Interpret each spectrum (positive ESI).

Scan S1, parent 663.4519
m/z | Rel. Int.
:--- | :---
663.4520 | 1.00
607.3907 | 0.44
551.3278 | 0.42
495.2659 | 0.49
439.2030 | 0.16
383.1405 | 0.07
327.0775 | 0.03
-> Tris(2,4-di-tert-butylphenyl)phosphate, C42H63O4P, [M+H]+, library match (level 2). SMILES CC(C)(C)c1ccc(OP(=O)(Oc2ccc(C(C)(C)C)cc2C(C)(C)C)Oc2ccc(C(C)(C)C)cc2C(C)(C)C)c(C(C)(C)C)c1 Stereochemistry is not determined. Class: Organic acids and derivatives / Organic phosphoric acids and derivatives. RT = 455 s.
Fragment ions: m/z 383.1405 C22H24O4P+; m/z 439.2030 C26H32O4P+; m/z 495.2659 C30H40O4P+; m/z 551.3278 C34H48O4P+; m/z 607.3907 C38H56O4P+ (C4H8 lost); m/z 663.4520 precursor

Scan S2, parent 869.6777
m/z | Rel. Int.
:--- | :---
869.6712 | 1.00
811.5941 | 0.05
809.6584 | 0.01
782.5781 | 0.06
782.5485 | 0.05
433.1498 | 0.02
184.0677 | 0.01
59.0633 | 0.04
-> Not annotated. RT = 474 s

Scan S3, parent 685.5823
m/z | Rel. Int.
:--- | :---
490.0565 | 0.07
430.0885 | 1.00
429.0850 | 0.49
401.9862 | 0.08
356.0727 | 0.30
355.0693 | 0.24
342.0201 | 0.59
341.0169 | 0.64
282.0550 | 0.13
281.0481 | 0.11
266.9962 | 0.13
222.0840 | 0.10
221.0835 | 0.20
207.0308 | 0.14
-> Unknown. RT = 484 s

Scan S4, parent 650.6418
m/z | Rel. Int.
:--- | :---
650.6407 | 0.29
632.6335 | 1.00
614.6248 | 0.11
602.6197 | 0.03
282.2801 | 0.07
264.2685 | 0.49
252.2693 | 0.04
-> Head-group and chain ions give ceramide: Cer 18:1;O2/24:0, C42H83NO3, [M+H]+. Double-bond positions are not determined. RT = 532 s.
Fragment ions: m/z 252.2693 C17H34N+; m/z 264.2685 C18H34N+; m/z 282.2801 C18H36NO+; m/z 614.6248 C42H80NO+ (2 H2O lost); m/z 632.6335 C42H82NO2+ (H2O lost); m/z 650.6407 precursor

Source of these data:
Sample origin: Rattus norvegicus
This injection: strain: high capacity runner (HCR); method: positive mode; treatment: 10 minutes exercise; material: isolated skeletal muscle mitochondria (gastrocnemius)
Data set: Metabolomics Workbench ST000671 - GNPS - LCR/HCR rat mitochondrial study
Tags: Metabolomics Workbench, ST000671, MS analysis
